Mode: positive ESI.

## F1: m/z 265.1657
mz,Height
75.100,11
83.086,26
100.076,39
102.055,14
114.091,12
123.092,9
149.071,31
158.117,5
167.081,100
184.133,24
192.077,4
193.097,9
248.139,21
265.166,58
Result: The ion is C13H21N4O2+. Class: Benzene and substituted derivatives. Elutes at 2.2 min.
Peaks: 265.166 C13H21N4O2+ precursor | 248.139 C13H18N3O2+ (loss of NH3) | 193.097 C10H13N2O2+ (loss of C3H8N2) | 192.077 C9H10N3O2+ (loss of C4H11N) | 184.133 C10H18NO2+ (loss of C3H3N3) | 167.081 C8H11N2O2+ (loss of C5H10N2) | 158.117 C8H16NO2+ | 149.071 C8H9N2O+ | 123.092 C7H11N2+ | 114.091 C6H12NO+ | 102.055 C4H8NO2+ | 100.076 C5H10NO+ | 83.086 C6H11+

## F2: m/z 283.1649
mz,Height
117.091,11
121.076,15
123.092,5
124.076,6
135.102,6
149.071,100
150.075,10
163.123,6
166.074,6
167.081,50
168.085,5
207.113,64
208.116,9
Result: Likely formula C14H22N2O4 ([M+H]+, ion C14H23N2O4+). Elutes at 2.3 min.
Peaks: 207.113 C11H15N2O2+ (loss of C3H8O2) | 167.081 C8H11N2O2+ | 163.123 C10H15N2+ | 149.071 C8H9N2O+ | 135.102 C6H15O3+ | 124.076 C7H10NO+ | 123.092 C7H11N2+ | 121.076 C7H9N2+ | 117.091 C6H13O2+

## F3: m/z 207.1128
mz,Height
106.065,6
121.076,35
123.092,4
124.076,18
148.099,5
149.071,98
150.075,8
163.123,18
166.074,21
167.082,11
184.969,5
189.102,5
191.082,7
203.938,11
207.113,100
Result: Likely formula C11H14N2O2 ([M+H]+, ion C11H15N2O2+). Class: Benzene and substituted derivatives. Elutes at 2.2 min.
Peaks: 207.113 C11H15N2O2+ precursor | 191.082 C10H11N2O2+ (loss of CH4) | 189.102 C11H13N2O+ (loss of H2O) | 167.082 C8H11N2O2+ (loss of C3H4) | 163.123 C10H15N2+ (loss of CO2) | 149.071 C8H9N2O+ (loss of C3H6O) | 124.076 C7H10NO+ (loss of C4H5NO) | 123.092 C7H11N2+ (loss of C4H4O2) | 121.076 C7H9N2+ (loss of C4H6O2) | 106.065 C7H8N+

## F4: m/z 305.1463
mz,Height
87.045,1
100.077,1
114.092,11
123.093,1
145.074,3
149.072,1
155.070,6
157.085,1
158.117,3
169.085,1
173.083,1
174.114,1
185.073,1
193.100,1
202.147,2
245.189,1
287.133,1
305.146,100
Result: Likely formula C14H22N2O4 ([M+Na]+, ion C14H22N2NaO4+). Another ion of the same compound would help confirm this. Elutes at 2.3 min.
Peaks: 305.146 C14H22N2NaO4+ precursor | 185.073 C11H9N2O+ | 174.114 C8H16NO3+ | 158.117 C8H16NO2+ | 149.072 C8H9N2O+ | 145.074 C7H10N2Na+ | 123.093 C7H11N2+ | 114.092 C6H12NO+ | 100.077 C5H10NO+ | 87.045 C4H7O2+

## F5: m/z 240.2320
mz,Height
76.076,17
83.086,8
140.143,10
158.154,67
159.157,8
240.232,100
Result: Likely formula C15H29NO ([M+H]+, ion C15H30NO+). Elutes at 2.4 min.
Peaks: 240.232 C15H30NO+ precursor | 158.154 C9H20NO+ (loss of C6H10) | 140.143 C9H18N+ | 83.086 C6H11+ | 76.076 C3H10NO+
Candidates for C15H29NO [M+H]+, with the chance of each: N-(2-cyclohexyloxypropyl)cyclohexanamine, CC(CNC1CCCCC1)OC1CCCCC1, p=0.07 | 1-(dicyclohexylamino)propan-2-ol, CC(O)CN(C1CCCCC1)C1CCCCC1, p=0.06 | N-(2-cyclohexyloxyethyl)-N-methylcyclohexanamine, CN(CCOC1CCCCC1)C1CCCCC1, p=0.06 | not listed, p=0.81

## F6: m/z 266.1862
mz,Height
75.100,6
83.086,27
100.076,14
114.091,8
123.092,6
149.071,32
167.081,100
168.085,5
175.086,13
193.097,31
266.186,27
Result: The ion is C14H24N3O2+. Class: Benzene and substituted derivatives. Elutes at 2.1 min.
Peaks: 266.186 C14H24N3O2+ precursor | 193.097 C10H13N2O2+ (loss of C4H11N) | 167.081 C8H11N2O2+ (loss of C6H13N) | 149.071 C8H9N2O+ | 123.092 C7H11N2+ | 114.091 C6H12NO+ | 100.076 C5H10NO+ | 83.086 C6H11+

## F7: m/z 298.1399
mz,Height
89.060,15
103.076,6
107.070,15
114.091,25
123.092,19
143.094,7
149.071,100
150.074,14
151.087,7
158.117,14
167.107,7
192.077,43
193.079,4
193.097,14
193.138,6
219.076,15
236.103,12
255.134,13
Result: Likely formula C13H19N3O5 ([M+H]+, ion C13H20N3O5+). Class: Benzene and substituted derivatives. Elutes at 2.1 min.
Peaks: 255.134 C12H19N2O4+ (loss of HNCO) | 236.103 C11H14N3O3+ (loss of C2H6O2) | 219.076 C11H11N2O3+ (loss of C2H9NO2) | 193.097 C10H13N2O2+ | 192.077 C9H10N3O2+ | 167.107 C10H15O2+ | 158.117 C8H16NO2+ | 151.087 C8H11N2O+ | 149.071 C8H9N2O+ | 123.092 C7H11N2+ | 114.091 C6H12NO+ | 107.070 C4H11O3+ | 103.076 C5H11O2+ | 89.060 C4H9O2+

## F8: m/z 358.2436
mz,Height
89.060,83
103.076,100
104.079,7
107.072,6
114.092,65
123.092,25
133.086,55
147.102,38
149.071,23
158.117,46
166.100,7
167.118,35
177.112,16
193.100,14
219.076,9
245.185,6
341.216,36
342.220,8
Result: The ion is C15H36NO8+. Elutes at 2.4 min.
Peaks: 341.216 C15H33O8+ (loss of NH3) | 177.112 C8H17O4+ | 158.117 C8H16NO2+ | 147.102 C7H15O3+ | 133.086 C6H13O3+ | 107.072 C4H11O3+ | 103.076 C5H11O2+ | 89.060 C4H9O2+

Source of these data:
Source: Homo sapiens
MS platform: Q Exactive
Preparation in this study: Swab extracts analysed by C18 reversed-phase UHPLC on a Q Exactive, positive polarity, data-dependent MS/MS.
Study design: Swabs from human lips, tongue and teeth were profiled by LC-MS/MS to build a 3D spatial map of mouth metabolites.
Method: C18 RP-UHPLC, Q Exactive, positive mode
Material: mouth swab
Dataset: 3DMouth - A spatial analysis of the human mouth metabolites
Tags: Human, Swab, Mouth, Teeth
MassIVE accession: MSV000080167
